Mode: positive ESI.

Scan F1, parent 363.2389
peak 57.0704 21 (C4H9+)
peak 67.0547 22 (C5H7+)
peak 69.0704 21 (C5H9+)
peak 73.0289 27 (C3H5O2+)
peak 79.0546 22 (C6H7+)
peak 81.0702 45 (C6H9+)
peak 93.0703 31 (C7H9+)
peak 95.0858 34 (C7H11+)
peak 97.0650 24 (C6H9O+)
peak 99.0808 20 (C6H11O+)
peak 105.0702 24 (C8H9+)
peak 107.0859 42 (C8H11+)
peak 109.0650 19 (C7H9O+)
peak 109.1013 25 (C8H13+)
peak 119.0856 26 (C9H11+)
peak 121.1014 55
peak 125.0961 29 (C8H13O+)
peak 131.0860 21 (C10H11+)
peak 133.1015 26 (C10H13+)
peak 135.1171 85 (C10H15+)
peak 137.0963 27 (C9H13O+)
peak 139.1117 19 (C9H15O+)
peak 145.1016 27 (C11H13+)
peak 147.1170 35 (C11H15+)
peak 149.1332 21 (C11H17+)
peak 166.0866 22
peak 175.1120 50 (C12H15O+)
peak 177.1273 20 (C12H17O+)
peak 193.1226 20 (C12H17O2+)
peak 195.1383 68 (C12H19O2+)
peak 263.2002 26 (C17H27O2+)
peak 273.1855 73 (C18H25O2+ (H10O5 lost))
peak 291.1959 100 (C18H27O3+ (H8O4 lost))
peak 292.1984 27
peak 309.2063 51 (C18H29O4+ (3 H2O lost))
peak 345.2063 35
-> Ion C18H35O7+, likely [M+H]+ of C18H34O7; structure open. Confidence 0.97. Observed at 3.1 min.

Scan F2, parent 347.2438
peak 60.0450 44
peak 67.0547 26 (C5H7+)
peak 69.0704 27 (C5H9+)
peak 71.0495 36 (C4H7O+)
peak 81.0702 52 (C6H9+)
peak 93.0702 24 (C7H9+)
peak 95.0857 35 (C7H11+)
peak 99.0807 47 (C6H11O+)
peak 105.0698 22 (C8H9+)
peak 107.0495 22 (C7H7O+)
peak 107.0857 34 (C8H11+)
peak 109.0651 41 (C7H9O+)
peak 109.1016 21 (C8H13+)
peak 119.0858 34 (C9H11+)
peak 121.1012 31
peak 123.0806 71 (C8H11O+)
peak 125.0963 21 (C8H13O+)
peak 127.0755 43 (C7H11O2+)
peak 131.0861 21 (C10H11+)
peak 133.1012 31 (C10H13+)
peak 145.1012 21 (C11H13+)
peak 147.1170 33 (C11H15+)
peak 159.1173 21 (C12H15+)
peak 161.1329 25 (C12H17+)
peak 163.1120 24 (C11H15O+)
peak 171.1173 22 (C13H15+)
peak 221.1541 23
peak 257.1901 26 (C18H25O+ (H10O5 lost))
peak 275.2004 88 (C18H27O2+ (H8O4 lost))
peak 276.2035 22
peak 277.0864 40
peak 293.2113 100 (C18H29O3+ (3 H2O lost))
peak 294.2137 25
peak 295.0962 98
peak 311.2227 23 (C18H31O4+ (2 H2O lost))
peak 313.1075 24
-> Ion C18H35O6+, likely [M+H]+ of C18H34O6; structure open. Confidence 0.91. Observed at 3.1 min.

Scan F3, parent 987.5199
peak 69.0340 25 (C4H5O+)
peak 70.0655 6
peak 72.0813 8
peak 81.0701 8 (C6H9+)
peak 85.0287 87 (C4H5O2+)
peak 86.0967 10
peak 95.0857 24 (C7H11+)
peak 97.0285 51 (C5H5O2+)
peak 99.0441 7 (C5H7O2+)
peak 107.0856 8 (C8H11+)
peak 109.0285 51 (C6H5O2+)
peak 109.1014 16 (C8H13+)
peak 121.1014 19
peak 123.1171 9 (C9H15+)
peak 127.0391 80 (C6H7O3+)
peak 133.1016 8 (C10H13+)
peak 135.1166 8 (C10H15+)
peak 141.0184 48 (C6H5O4+)
peak 145.0498 72 (C6H9O4+)
peak 149.1327 17 (C11H17+)
peak 161.1326 16 (C12H17+)
peak 163.1485 6 (C12H19+)
peak 177.1642 16 (C13H21+)
peak 187.0609 17 (C8H11O5+)
peak 187.1479 8 (C14H19+)
peak 189.1646 16 (C14H21+)
peak 201.1642 15 (C15H21+)
peak 203.1799 17 (C15H23+)
peak 205.0710 100 (C8H13O6+)
peak 215.1792 14 (C16H23+)
peak 219.1757 9 (C15H23O+)
peak 263.1994 7 (C17H27O2+)
peak 421.3460 28 (C30H45O+)
peak 422.3506 6
peak 439.3567 27 (C30H47O2+)
peak 457.3683 17 (C30H49O3+)
-> Composition C49H79O20+; not identified further. Likely class: Prenol lipids. Confidence 0.92. Observed at 3.4 min.

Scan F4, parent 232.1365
peak 56.0501 2
peak 57.0341 10 (C3H5O+)
peak 59.0497 1
peak 67.0546 1
peak 69.0703 6 (C5H9+)
peak 72.0812 2
peak 74.0064 7 (C2H4NS+)
peak 81.0699 2
peak 84.0808 1
peak 85.0217 1
peak 86.0968 3
peak 88.0217 1
peak 93.0699 2
peak 95.0856 5 (C7H11+)
peak 97.0648 1
peak 99.0804 1
peak 105.0705 1
peak 107.0857 4 (C8H11+)
peak 109.1014 5 (C8H13+)
peak 113.0966 2
peak 119.0853 1
peak 120.0111 1
peak 126.0549 1
peak 135.1171 1
peak 149.0964 1
peak 159.1160 1
peak 186.0933 2
peak 186.1314 100 (C10H20NS+ (CH2O2 lost))
peak 187.1345 12
peak 187.1491 3
peak 188.1553 1
peak 192.0917 1
peak 201.0964 2
peak 205.1593 4
peak 215.1446 2
peak 232.1370 52 (C11H22NO2S+ precursor)
-> Ion C11H22NO2S+, likely [M+H]+ of C11H21NO2S; structure open. Likely class: Carboxylic acids and derivatives. Confidence 0.94. Observed at 3.3 min.
Structure candidates for C11H21NO2S [M+H]+, most likely first: 0.35 2-heptyl-1,3-thiazolidine-4-carboxylic acid, CCCCCCCC1NC(C(=O)O)CS1 | 0.03 2-hexyl-1,3-thiazinane-4-carboxylic acid, CCCCCCC1NC(C(=O)O)CCS1 | 0.62 not listed

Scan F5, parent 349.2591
peak 67.0547 21 (C5H7+)
peak 69.0703 20 (C5H9+)
peak 71.0496 18 (C4H7O+)
peak 79.0546 13 (C6H7+)
peak 81.0702 39 (C6H9+)
peak 83.0858 21 (C6H11+)
peak 85.0651 17 (C5H9O+)
peak 91.0543 8 (C7H7+)
peak 93.0701 32 (C7H9+)
peak 95.0858 37 (C7H11+)
peak 97.0650 11 (C6H9O+)
peak 99.0808 13 (C6H11O+)
peak 105.0700 9 (C8H9+)
peak 107.0855 25 (C8H11+)
peak 109.1014 17 (C8H13+)
peak 111.0807 11 (C7H11O+)
peak 119.0860 13 (C9H11+)
peak 121.1013 49
peak 125.0964 11 (C8H13O+)
peak 133.1015 19 (C10H13+)
peak 135.1171 49 (C10H15+)
peak 145.1018 9 (C11H13+)
peak 147.1168 15 (C11H15+)
peak 149.1330 22 (C11H17+)
peak 151.1120 9 (C10H15O+)
peak 159.1173 14 (C12H15+)
peak 161.1333 12 (C12H17+)
peak 224.0927 16
peak 241.1950 13
peak 259.2057 18 (C18H27O+ (H10O5 lost))
peak 267.1011 13
peak 277.2162 100 (C18H29O2+ (H8O4 lost))
peak 278.2197 20
peak 295.0965 64
peak 295.2271 44 (C18H31O3+ (3 H2O lost))
peak 296.1001 17
-> Ion C18H37O6+, likely [M+H]+ of C18H36O6; structure open. Likely class: Fatty Acyls. Confidence 0.96. Observed at 2.9 min.
Structure candidates for C18H36O6 [M+H]+, most likely first: 0.19 9,10,12,13-Tetrahydroxyoctadecanoic acid, CCCCCC(O)C(O)CC(O)C(O)CCCCCCCC(=O)O | 0.05 O=C(O)CCCCCCCC(O)CCC(O)C(O)CCCCCO (in silico) | 0.76 not listed

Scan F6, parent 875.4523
peak 54.9826 2
peak 55.0548 4
peak 70.0656 27 (C4H8N+)
peak 72.0812 100 (C4H10N+)
peak 73.0847 3
peak 75.0394 2
peak 84.0446 3
peak 84.0810 3
peak 86.0967 21 (C5H12N+)
peak 120.0811 40 (C8H10N+)
peak 129.1028 3
peak 185.0561 2
peak 185.0916 2
peak 185.1645 3
peak 187.1082 34 (C8H15N2O3+)
peak 188.1105 3
peak 201.1231 2
peak 210.0111 2
peak 215.1029 3
peak 219.1490 21 (C13H19N2O+)
peak 220.1531 2
peak 231.0620 16
peak 247.1449 11 (C14H19N2O2+)
peak 248.1474 2
peak 252.7421 2
peak 300.1919 7
peak 302.1343 13
peak 330.1296 38
peak 331.1312 4
peak 346.2129 2
peak 477.2017 16
peak 576.2654 12
-> Ion C41H63N8O13+, likely [M+H]+ of C41H62N8O13; structure open. Likely class: Polypeptides. Confidence 0.94. Observed at 3.0 min.

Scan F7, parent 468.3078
peak 55.0549 1 (C4H7+)
peak 67.0547 1
peak 69.0705 1 (C5H9+)
peak 71.0860 3
peak 81.0704 1
peak 83.0607 2 (C4H7N2+)
peak 83.0859 2 (C6H11+)
peak 84.0811 2 (C5H10N+)
peak 86.0968 2
peak 93.0702 2
peak 95.0605 6 (C5H7N2+)
peak 95.0859 1
peak 97.1013 2 (C7H13+)
peak 99.0807 2
peak 107.0858 1
peak 109.1015 1
peak 110.0715 62 (C5H8N3+)
peak 111.0747 3
peak 112.0873 4 (C5H10N3+)
peak 125.0964 3
peak 135.1172 1
peak 156.0772 73 (C6H10N3O2+)
peak 157.0815 4
peak 422.3022 10 (C23H40N3O4+ (CH2O2 lost))
peak 423.3058 4
peak 424.3166 2 (C23H42N3O4+ (CO2 lost))
peak 450.2986 1
peak 468.3076 100 (C24H42N3O6+ precursor)
-> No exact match. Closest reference: *NC(Cc1cnc[nH]1)C(=O)O with * = one 13:1 alkyl chain ([M+H]+ 336.2646), shifted by +132.0423 (+C5H8O4). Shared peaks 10, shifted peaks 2. Ion C24H42N3O6+, neutral C24H41N3O6. The formula is firmer than the structure. Observed at 3.1 min.

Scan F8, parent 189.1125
peak 55.0549 22 (C4H7+)
peak 57.0704 2
peak 67.0546 8 (C5H7+)
peak 69.0340 6 (C4H5O+)
peak 69.0704 6 (C5H9+)
peak 76.0397 30
peak 79.0545 6 (C6H7+)
peak 81.0705 6 (C6H9+)
peak 83.0494 3
peak 83.0858 30 (C6H11+)
peak 84.0447 2
peak 84.0890 3
peak 85.1014 5 (C6H13+)
peak 93.0701 3
peak 95.0857 39 (C7H11+ (C2H6O4 lost))
peak 96.0891 5
peak 97.1014 95 (C7H13+ (C2H4O4 lost))
peak 98.1048 9
peak 104.0458 2
peak 107.0856 20 (C8H11+ (CH6O4 lost))
peak 111.0807 2
peak 113.0962 6 (C7H13O+ (C2H4O3 lost))
peak 117.0702 2
peak 125.0963 100 (C8H13O+ (CH2O2 + H2O lost))
peak 126.0998 10
peak 130.0248 4
peak 135.0805 6 (C9H11O+ (3 H2O lost))
peak 143.1069 5 (C8H15O2+ (CH2O2 lost))
peak 149.0237 1
peak 153.0914 5 (C9H13O2+ (2 H2O lost))
peak 162.0554 18
peak 165.9825 2
peak 166.9813 2
peak 167.0558 2
peak 171.1024 7 (C9H15O3+ (H2O lost))
peak 189.1126 45 (C9H17O4+ precursor)
-> Ion C9H17O4+, likely [M+H]+ of C9H16O4; structure open. Likely class: Fatty Acyls. Confidence 0.95. Observed at 2.8 min.
Structure candidates for C9H16O4 [M+H]+, most likely first: 0.25 Azelaic acid, O=C(O)CCCCCCCC(=O)O | 0.03 3-ethylheptanedioic acid, CCC(CCCC(=O)O)CC(=O)O | 0.03 3,4-dimethylheptanedioic acid, CC(CCC(=O)O)C(C)CC(=O)O | 0.69 not listed

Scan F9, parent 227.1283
peak 55.0548 6 (C4H7+)
peak 67.0547 6 (C5H7+)
peak 69.0703 8 (C5H9+)
peak 79.0545 9 (C6H7+)
peak 81.0702 14 (C6H9+)
peak 83.0858 9 (C6H11+)
peak 84.9599 9
peak 90.9769 10
peak 93.0701 21 (C7H9+)
peak 95.0493 5 (C6H7O+)
peak 95.0857 27 (C7H11+)
peak 99.0440 4
peak 105.0700 4 (C8H9+)
peak 107.0493 6 (C7H7O+)
peak 107.0857 19 (C8H11+)
peak 109.1015 7 (C8H13+)
peak 117.0702 5 (C9H9+)
peak 119.0858 9 (C9H11+)
peak 121.0649 6 (C8H9O+)
peak 121.1015 15
peak 123.1169 6 (C9H15+)
peak 133.1005 5 (C10H13+ (C2H6O4 lost))
peak 135.1171 62 (C10H15+ (C2H4O4 lost))
peak 136.1204 5
peak 143.9971 4
peak 145.1015 26 (C11H13+ (CH6O4 lost))
peak 146.1052 5
peak 162.0074 8
peak 163.1121 89 (C11H15O+ (CH2O2 + H2O lost))
peak 163.9404 6
peak 164.1155 12
peak 177.0186 4
peak 181.1223 18 (C11H17O2+ (CH2O2 lost))
peak 196.1523 4
peak 209.1172 5 (C12H17O3+ (H2O lost))
peak 227.1282 100 (C12H19O4+ precursor)
-> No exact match. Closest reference: Dodecanedioic acid, O=C(O)CCCCCCCCCCC(=O)O ([M+H]+ 231.1591), shifted by -4.0313 (-H4). 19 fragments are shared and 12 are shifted. Likely C12H18O4, observed as [M+H]+. The scaffold is a hypothesis. Observed at 3.4 min.

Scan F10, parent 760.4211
peak 70.0655 53 (C4H8N+)
peak 72.0813 54 (C4H10N+)
peak 84.0447 10 (C4H6NO+)
peak 84.0811 11 (C5H10N+)
peak 86.0967 96 (C5H12N+)
peak 88.0396 6 (C3H6NO2+)
peak 101.0710 9 (C4H9N2O+)
peak 110.0716 9 (C5H8N3+)
peak 116.0705 6 (C5H10NO2+)
peak 120.0810 100 (C8H10N+)
peak 129.1026 25 (C6H13N2O+)
peak 136.0757 13 (C8H10NO+)
peak 173.1283 9 (C8H17N2O2+)
peak 177.0528 7 (C6H5N6O+)
peak 187.1079 74 (C8H15N2O3+)
peak 215.1030 66
peak 219.1492 13 (C13H19N2O+)
peak 247.1442 11 (C14H19N2O2+)
peak 362.1709 51
peak 461.2403 31
-> Ion C37H58N7O10+, likely [M+H]+ of C37H57N7O10; structure open. Confidence 0.96. Observed at 3.0 min.

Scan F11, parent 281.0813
peak 86.0965 3
peak 107.0494 59 (C7H7O+)
peak 108.0524 5
peak 115.0543 5 (C9H7+)
peak 133.0649 18 (C9H9O+)
peak 143.0496 10 (C10H7O+)
peak 144.0574 21 (C10H8O+•)
peak 145.0652 11 (C10H9O+)
peak 159.0802 3
peak 161.0602 22 (C10H9O2+)
peak 175.0758 5
peak 179.0706 2
peak 181.0646 4 (C13H9O+)
peak 181.1010 4 (C14H13+ (C3O4 lost))
peak 187.0756 17
peak 191.0859 16 (C15H11+ (C2H2O4 lost))
peak 192.0891 3
peak 194.0727 5
peak 195.0802 2
peak 209.0966 17 (C15H13O+ (C2O3 lost))
peak 210.0998 3
peak 218.0727 3
peak 219.0809 72 (C16H11O+ (CH2O3 lost))
peak 220.0842 12
peak 229.0761 4
peak 235.0757 8 (C16H11O2+ (CH2O2 lost))
peak 237.0914 100 (C16H13O2+ (CO2 lost))
peak 238.0946 20
peak 239.1068 10
peak 240.1099 2
peak 247.0869 2
peak 263.0705 83 (C17H11O3+ (H2O lost))
peak 263.1054 11
peak 264.0738 19
peak 264.1091 3
peak 281.0815 8 (C17H13O4+ precursor)
-> Composition C17H13O4+; not identified further. Confidence 1.00. Observed at 2.7 min.

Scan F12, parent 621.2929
peak 70.0655 10 (C4H8N+)
peak 86.0967 23 (C5H12N+)
peak 122.0601 11 (C7H8NO+)
peak 124.0760 15 (C7H10NO+)
peak 140.0708 48 (C7H10NO2+)
peak 146.0601 16 (C9H8NO+)
peak 148.0760 53 (C9H10NO+)
peak 164.0709 49 (C9H10NO2+)
peak 166.0866 84 (C9H12NO2+)
peak 174.0552 10 (C10H8NO2+)
peak 261.1233 8 (C14H17N2O3+)
peak 271.1432 13 (C16H19N2O2+)
peak 273.1600 9 (C16H21N2O2+)
peak 279.1127 8 (C17H15N2O2+)
peak 287.1392 52 (C16H19N2O3+)
peak 288.1426 10
peak 291.1696 12 (C16H23N2O3+)
peak 297.1229 26 (C17H17N2O3+)
peak 298.1302 14 (C14H20NO6+)
peak 309.1223 10 (C18H17N2O3+)
peak 311.1388 100 (C18H19N2O3+)
peak 312.1447 31
peak 313.1190 8 (C17H17N2O4+)
peak 313.1537 66 (C18H21N2O3+)
peak 314.1588 11
peak 337.1183 34 (C19H17N2O4+)
peak 338.1250 21 (C16H20NO7+)
peak 339.1344 44 (C19H19N2O4+)
peak 340.1388 12
peak 436.2234 42 (C25H30N3O4+)
peak 437.2262 11
peak 452.2185 52 (C25H30N3O5+)
peak 453.2220 18
peak 462.2031 29 (C26H28N3O5+)
peak 478.1958 12 (C26H28N3O6+)
peak 603.2795 16 (C33H39N4O7+ (H2O lost))
-> Ion C33H41N4O8+, likely [M+H]+ of C33H40N4O8; structure open. Likely class: Tetrapyrroles and derivatives. Confidence 0.98. Observed at 3.2 min.

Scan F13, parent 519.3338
peak 81.0704 46 (C6H9+)
peak 95.0857 61 (C7H11+)
peak 105.0702 34 (C8H9+)
peak 107.0856 47 (C8H11+)
peak 109.1014 39 (C8H13+)
peak 119.0856 72 (C9H11+)
peak 121.1014 45
peak 131.0857 41 (C10H11+)
peak 133.1013 49 (C10H13+)
peak 135.1170 31 (C10H15+)
peak 145.1017 100 (C11H13+)
peak 147.1170 45 (C11H15+)
peak 157.1016 36 (C12H13+)
peak 159.1171 86 (C12H15+)
peak 161.0965 39 (C11H13O+)
peak 161.1329 39 (C12H17+)
peak 171.1170 55 (C13H15+)
peak 173.1328 100 (C13H17+)
peak 175.1483 82 (C13H19+)
peak 183.1173 30 (C14H15+)
peak 185.1333 52 (C14H17+)
peak 187.1488 66 (C14H19+)
peak 189.1277 73 (C13H17O+)
peak 191.1440 52 (C13H19O+)
peak 197.1326 36 (C15H17+)
peak 199.1485 42 (C15H19+)
peak 201.1277 36 (C14H17O+)
peak 201.1646 36 (C15H21+)
peak 203.1434 29 (C14H19O+)
peak 207.1388 36 (C13H19O2+)
peak 215.1438 27 (C15H19O+)
peak 219.1384 66 (C14H19O2+)
peak 229.1599 27 (C16H21O+)
peak 437.3086 28 (C29H41O3+ (CH6O4 lost))
peak 465.2997 27 (C30H41O4+ (3 H2O lost))
peak 519.3344 28 (C30H47O7+ precursor)
-> Ion C30H47O7+, likely [M+H]+ of C30H46O7; structure open. Confidence 0.91. Observed at 3.5 min.

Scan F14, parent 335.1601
peak 98.9843 3
peak 210.1125 2
peak 212.1073 3
peak 214.1230 2
peak 229.0967 2
peak 229.1338 9 (C14H17N2O+)
peak 243.1133 9 (C14H15N2O2+ (C3H8O3 lost))
peak 244.1165 2
peak 257.1287 100 (C15H17N2O2+ (C2H6O3 lost))
peak 258.1321 17
peak 259.1442 6 (C15H19N2O2+ (C2H4O3 lost))
peak 285.1234 53 (C16H17N2O3+ (CH6O2 lost))
peak 286.1269 9
peak 303.1337 60 (C16H19N2O4+ (CH4O lost))
peak 304.1364 12
-> Ion C17H23N2O5+, likely [M+H]+ of C17H22N2O5; structure open. Confidence 0.99. Observed at 3.0 min.

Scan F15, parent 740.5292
peak 52.9492 2
peak 70.0657 7 (C4H8N+)
peak 72.0812 52 (C4H10N+)
peak 84.0811 4
peak 86.0966 69 (C5H12N+)
peak 120.0811 5 (C8H10N+)
peak 157.1337 51 (C8H17N2O+)
peak 185.1288 100 (C9H17N2O2+)
peak 185.1650 42 (C10H21N2O+)
peak 186.1319 7
peak 199.1811 15 (C11H23N2O+)
peak 213.1605 43 (C11H21N2O2+)
peak 222.1210 3
peak 225.1962 3
peak 227.1758 16 (C12H23N2O2+)
peak 231.1704 6 (C11H23N2O3+)
peak 239.1757 13 (C13H23N2O2+)
peak 253.1899 3
peak 284.1968 85 (C14H26N3O3+)
peak 285.2001 15
peak 298.2129 6 (C15H28N3O3+)
peak 326.2440 15 (C17H32N3O3+)
peak 369.2856 16 (C19H37N4O3+)
peak 376.6656 3
peak 383.2624 5
peak 397.2812 44
peak 398.2835 4
peak 496.3536 12 (C25H46N5O5+)
peak 496.4769 4
peak 510.3649 15
peak 609.4338 4
-> Ion C37H70N7O8+, likely [M+H]+ of C37H69N7O8; structure open. Likely class: Carboxylic acids and derivatives. Confidence 0.99. Observed at 3.6 min.

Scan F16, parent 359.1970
peak 67.0547 4
peak 69.0704 3
peak 72.0811 3
peak 81.0701 3
peak 83.0858 5 (C6H11+)
peak 86.0967 7 (C5H12N+)
peak 93.0699 4
peak 95.0854 6 (C7H11+)
peak 109.1014 3
peak 130.0653 6 (C9H8N+)
peak 133.1013 3
peak 144.0810 17 (C10H10N+)
peak 163.0754 8 (C10H11O2+)
peak 168.0808 4 (C12H10N+)
peak 175.1481 4
peak 180.0811 24 (C13H10N+)
peak 181.0847 5
peak 188.0709 7 (C11H10NO2+)
peak 196.0759 6 (C13H10NO+)
peak 260.1438 3
peak 272.1644 3
peak 278.1541 3
peak 280.1688 3
peak 282.1487 7 (C18H20NO2+ (C2H7NO2 lost))
peak 284.1650 2
peak 286.1799 24 (C18H24NO2+ (C2H3NO2 lost))
peak 287.1805 5
peak 296.1644 6 (C19H22NO2+ (CH5NO2 lost))
peak 298.1784 7
peak 306.1487 5 (C20H20NO2+ (2 H2O + NH3 lost))
peak 313.1899 4
peak 324.1593 22 (C20H22NO3+ (H2O + NH3 lost))
peak 325.1631 5
peak 342.1705 100 (C20H24NO4+ (NH3 lost))
peak 343.1745 20
peak 359.1973 25 (C20H27N2O4+ precursor)
-> Ion C20H27N2O4+, likely [M+H]+ of C20H26N2O4; structure open. Confidence 0.86. Observed at 3.0 min.
Structure candidates for C20H26N2O4 [M+H]+, most likely first: 0.17 O=C(O)CCCCCCCC1NC(C(=O)O)Cc2c1[nH]c1ccccc21 (in silico) | 0.83 not listed

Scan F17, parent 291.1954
peak 55.0550 19 (C4H7+)
peak 67.0547 27 (C5H7+)
peak 69.0704 34 (C5H9+)
peak 79.0545 23 (C6H7+)
peak 81.0338 30 (C5H5O+)
peak 81.0701 49 (C6H9+)
peak 83.0859 15 (C6H11+)
peak 91.0544 23 (C7H7+)
peak 93.0700 35 (C7H9+)
peak 95.0856 31 (C7H11+)
peak 105.0700 27 (C8H9+)
peak 107.0858 19 (C8H11+)
peak 109.0649 45 (C7H9O+)
peak 109.1015 13 (C8H13+)
peak 113.0235 13
peak 117.0703 15 (C9H9+)
peak 119.0856 25 (C9H11+)
peak 121.0650 36 (C8H9O+)
peak 121.1013 17
peak 123.0807 18 (C8H11O+)
peak 123.1168 15 (C9H15+)
peak 131.0859 21 (C10H11+)
peak 135.0806 29 (C9H11O+)
peak 145.1016 31 (C11H13+)
peak 147.0806 14 (C10H11O+)
peak 147.1172 25 (C11H15+)
peak 149.0964 27 (C10H13O+)
peak 151.1120 16 (C10H15O+)
peak 157.1018 14 (C12H13+)
peak 159.1170 15 (C12H15+)
peak 177.1274 27 (C12H17O+)
peak 191.1434 17
peak 219.1390 17
peak 237.1474 32
peak 273.1851 43 (C18H25O2+ (H2O lost))
peak 291.1952 100 (C18H27O3+ precursor)
-> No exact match. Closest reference: FA 18:3;O2 ([M+H-H2O]+ 293.2111), shifted by -2.0157 (-H2). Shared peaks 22, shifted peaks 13. That gives C18H27O3+. The scaffold is a hypothesis. Observed at 3.0 min.

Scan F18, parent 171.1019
peak 55.0185 7 (C3H3O+)
peak 55.0548 81 (C4H7+)
peak 56.0582 4
peak 59.0497 2
peak 67.0547 15 (C5H7+)
peak 69.0339 9 (C4H5O+)
peak 69.0703 14 (C5H9+)
peak 72.0449 9
peak 79.0546 15 (C6H7+ (C3H8O3 lost))
peak 81.0702 15 (C6H9+ (C3H6O3 lost))
peak 83.0495 6 (C5H7O+ (C4H8O2 lost))
peak 83.0858 60 (C6H11+ (C3H4O3 lost))
peak 84.0891 4
peak 88.9529 7
peak 89.0712 15
peak 89.9402 2
peak 93.0701 5 (C7H9+ (C2H6O3 lost))
peak 97.0076 2
peak 97.1014 100 (C7H13+ (C2H2O3 lost))
peak 98.1047 9
peak 100.1123 4
peak 101.0962 3
peak 107.0857 23 (C8H11+ (CH2O2 + H2O lost))
peak 108.0891 2
peak 111.0807 4
peak 125.0963 29 (C8H13O+ (CH2O2 lost))
peak 125.9612 2
peak 126.0997 3
peak 130.0081 2
peak 130.0614 5
peak 130.9667 6
peak 135.0811 2
peak 142.1468 4
peak 146.9615 2
peak 148.0184 4
peak 148.9773 13
-> Composition C9H15O3+; not identified further. Likely class: Lactones. Confidence 1.00. Observed at 2.8 min.

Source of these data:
Sample origin: Mus musculus
Mass spectrometer: Q Exactive
Preparation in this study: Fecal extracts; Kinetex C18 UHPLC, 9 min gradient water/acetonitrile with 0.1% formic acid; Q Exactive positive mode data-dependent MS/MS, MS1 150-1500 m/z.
Strain: C57BL/6N
Material: feces
Method: C18 UHPLC, Q Exactive, positive mode
Study: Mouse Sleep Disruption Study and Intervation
Tags: Sleep Disruption
